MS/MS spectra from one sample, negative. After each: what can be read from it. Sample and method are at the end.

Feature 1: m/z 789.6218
97.065 ... 3
106.117 ... 1
123.081 ... 3
125.096 ... 57 [C8H13O-]
127.980 ... 2
132.131 ... 2
186.127 ... 2
187.096 ... 31 [C9H15O4-]
225.112 ... 4
243.122 ... 14 [C12H19O5-]
261.132 ... 10 [C12H21O6-]
281.247 ... 100 [C18H33O2-]
466.722 ... 2
525.377 ... 92 [C30H53O7-]
525.414 ... 2
683.613 ... 3
789.620 ... 62 [C48H85O8- precursor]
ID: Tentative composition C48H85O8-. It comes off at 509 s. Energy setting: 35.

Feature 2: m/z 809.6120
97.065 ... 3
109.071 ... 3
125.096 ... 51 [C8H13O-]
187.096 ... 24 [C9H15O4-]
190.127 ... 3
197.201 ... 3
243.122 ... 11 [C12H19O5-]
255.231 ... 37 [C16H31O2-]
261.133 ... 15 [C12H21O6-]
281.247 ... 38 [C18H33O2-]
332.398 ... 4
499.362 ... 50 [C28H51O7-]
525.378 ... 26 [C30H53O7-]
631.317 ... 6
631.520 ... 5
760.868 ... 5
763.422 ... 9
763.606 ... 100 [C46H83O8- (loss of CH2O2)]
ID: The ion is C47H85O10-. Likely class: Glycerolipids. It comes off at 506 s. Energy setting: 35.

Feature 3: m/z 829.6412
168.042 ... 13 [C4H11NO4P-]
769.619 ... 100 [C44H86N2O6P- (loss of C2H4O2)]
ID: Lipid SM 40:2;O2 (C45H89N2O6P, [M+HCOO]-); chains and positions are not fixed. It comes off at 502 s. Energy setting: 35.

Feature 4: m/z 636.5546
109.947 ... 2
124.970 ... 2
124.997 ... 2
235.205 ... 5 [C16H27O-]
235.223 ... 2
293.284 ... 6 [C20H37O-]
311.293 ... 3
334.309 ... 6 [C22H40NO-]
336.325 ... 23 [C22H42NO-]
352.320 ... 6 [C22H42NO2-]
362.340 ... 3
474.462 ... 2
542.526 ... 3
558.525 ... 4
560.539 ... 4 [C37H70NO2- (loss of C2H4O3)]
590.549 ... 100 [C38H72NO3- (loss of CH2O2)]
ID: The ion is C39H74NO5-. Likely class: Fatty Acyls. It comes off at 521 s. Energy setting: 35.

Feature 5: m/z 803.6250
168.042 ... 15 [C4H11NO4P-]
743.604 ... 100 [C42H84N2O6P- (loss of C2H4O2)]
803.624 ... 1 [C44H88N2O8P- precursor]
ID: Lipid SM 38:1;O2 (C43H87N2O6P, [M+HCOO]-); chains and positions are not fixed. It comes off at 499 s. Energy setting: 35.

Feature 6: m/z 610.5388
105.047 ... 1
237.221 ... 7 [C16H29O-]
263.236 ... 4 [C18H31O-]
265.252 ... 6 [C18H33O-]
266.247 ... 1
282.278 ... 4
283.262 ... 2
308.294 ... 25 [C20H38NO-]
324.289 ... 2
336.326 ... 3
516.512 ... 4 [C35H66NO- (loss of C2H6O4)]
532.507 ... 3
534.523 ... 7 [C35H68NO2- (loss of C2H4O3)]
564.533 ... 100 [C36H70NO3- (loss of CH2O2)]
610.540 ... 1 [C37H72NO5- precursor]
ID: The ion is C37H72NO5-. Likely class: Sphingolipids. It comes off at 515 s. Energy setting: 35.

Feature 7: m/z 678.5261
112.985 ... 100 [C2H2NaO4-]
177.791 ... 3
240.239 ... 3
296.287 ... 3
301.978 ... 3
435.442 ... 3
559.419 ... 3
ID: The ion is C38H73NNaO7-. Another ion of the same compound would help confirm this. It comes off at 516 s. Energy setting: 35.

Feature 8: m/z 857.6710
168.042 ... 14 [C4H11NO4P-]
605.833 ... 1
797.560 ... 2
797.650 ... 100 [C46H90N2O6P- (loss of C2H4O2)]
857.673 ... 2 [C48H94N2O8P- precursor]
ID: Lipid SM 42:2;O2 (C47H93N2O6P, [M+HCOO]-); chains and positions are not fixed. It comes off at 516 s. Energy setting: 35.

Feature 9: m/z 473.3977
165.091 ... 1 [C10H13O2-]
204.151 ... 3
205.158 ... 2 [C14H21O-]
207.138 ... 1 [C13H19O2-]
249.148 ... 2 [C15H21O3-]
473.398 ... 100 [C31H53O3- precursor]
ID: C31H53O3-; most likely C31H54O3 as [M-H]-. No structure assigned. Likely class: Benzene and substituted derivatives. It comes off at 500 s. Energy setting: 35.
Possible structures for C31H54O3 [M-H]- (probability): 0.46 hexadecyl 3,5-ditert-butyl-4-hydroxybenzoate, CCCCCCCCCCCCCCCCOC(=O)c1cc(C(C)(C)C)c(O)c(C(C)(C)C)c1; 0.12 hexadecyl 3,5-dibutyl-4-hydroxybenzoate, CCCCCCCCCCCCCCCCOC(=O)c1cc(CCCC)c(O)c(CCCC)c1; 0.04 hexadecyl 4-hydroxy-3,5-bis(2-methylpropyl)benzoate, CCCCCCCCCCCCCCCCOC(=O)c1cc(CC(C)C)c(O)c(CC(C)C)c1; 0.38 other

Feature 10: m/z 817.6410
168.042 ... 14 [C4H11NO4P-]
757.619 ... 100 [C43H86N2O6P- (loss of C2H4O2)]
ID: Lipid SM 39:1;O2 (C44H89N2O6P, [M+HCOO]-); chains and positions are not fixed. It comes off at 522 s. Energy setting: 35.

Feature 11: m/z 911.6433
99.869 ... 5
112.055 ... 6
112.985 ... 100 [C2H2NaO4-]
117.849 ... 6
120.932 ... 6
161.958 ... 9
212.937 ... 11
220.966 ... 10
281.198 ... 9
342.716 ... 10
470.853 ... 10
498.732 ... 10
647.067 ... 11
783.635 ... 72
ID: The ion is C48H93N2NaO10P-. Another ion of the same compound would help confirm this. It comes off at 517 s. Energy setting: 35.

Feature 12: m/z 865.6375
94.954 ... 5 [O4P-]
102.940 ... 5
103.850 ... 5
108.845 ... 6
119.962 ... 6
168.042 ... 8
195.150 ... 8
229.257 ... 10
301.226 ... 10
322.996 ... 8
349.283 ... 9
446.332 ... 10
648.376 ... 9
687.485 ... 11
729.720 ... 9
801.568 ... 12
815.661 ... 21
819.582 ... 100 [C46H85NaO8P- (loss of CH6N2)]
ID: The ion is C47H91N2NaO8P-. Another ion of the same compound would help confirm this. It comes off at 519 s. Energy setting: 35.

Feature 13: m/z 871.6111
103.915 ... 2
104.948 ... 3
109.982 ... 2
112.985 ... 100 [C2H2NaO4-]
118.975 ... 3
168.042 ... 12
176.155 ... 4
202.081 ... 3
226.981 ... 3
557.372 ... 4
743.604 ... 80
756.543 ... 4
771.397 ... 4
803.625 ... 4
830.149 ... 5
ID: The ion is C45H89N2NaO10P-. Another ion of the same compound would help confirm this. It comes off at 498 s. Energy setting: 35.

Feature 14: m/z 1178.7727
119.069 ... 2
125.862 ... 3
125.867 ... 4
161.044 ... 3
206.008 ... 2
221.065 ... 3
221.266 ... 2
270.840 ... 3
571.297 ... 2
632.139 ... 3
646.612 ... 3
772.971 ... 2
808.664 ... 5 [C48H90NO8-]
1132.767 ... 100 [C60H110NO18- (loss of CH2O2)]
ID: The ion is C61H112NO20-. Likely class: Sphingolipids. It comes off at 520 s. Energy setting: 35.

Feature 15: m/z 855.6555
168.042 ... 14 [C4H11NO4P-]
795.635 ... 100 [C46H88N2O6P- (loss of C2H4O2)]
ID: Lipid SM 42:3;O2 (C47H91N2O6P, [M+HCOO]-); chains and positions are not fixed. It comes off at 501 s. Energy setting: 35.

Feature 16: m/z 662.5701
118.024 ... 5
119.128 ... 5
240.976 ... 4
360.326 ... 20 [C24H42NO-]
362.343 ... 6 [C24H44NO-]
388.357 ... 8 [C26H46NO-]
568.542 ... 5 [C39H70NO- (loss of C2H6O4)]
616.565 ... 100 [C40H74NO3- (loss of CH2O2)]
ID: The ion is C41H76NO5-. Likely class: Sphingolipids. It comes off at 520 s. Energy setting: 35.

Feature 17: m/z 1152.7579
111.131 ... 3
287.003 ... 4 [C10H7O10-]
331.915 ... 5
472.728 ... 4
475.757 ... 5
507.554 ... 5
583.392 ... 5
782.646 ... 8 [C46H88NO8-]
944.685 ... 8 [C48H98NO16-]
1106.751 ... 100 [C58H108NO18- (loss of CH2O2)]
ID: The ion is C59H110NO20-. Likely class: Sphingolipids. It comes off at 523 s. Energy setting: 35.

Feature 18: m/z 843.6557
168.042 ... 15 [C4H11NO4P-]
783.635 ... 100 [C45H88N2O6P- (loss of C2H4O2)]
ID: Lipid SM 41:2;O2 (C46H91N2O6P, [M+HCOO]-); chains and positions are not fixed. It comes off at 519 s. Energy setting: 35.

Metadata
Sample origin: Homo sapiens
MS platform: Obitrap ID-X Tribrid
Decomposition stage: Fresh
Time: 2-10 days (fresh, pre-placement)
Clinical group: deceased body donor
Material: tibial bone
Method: HILIC, negative ESI, metabolomics
Dataset: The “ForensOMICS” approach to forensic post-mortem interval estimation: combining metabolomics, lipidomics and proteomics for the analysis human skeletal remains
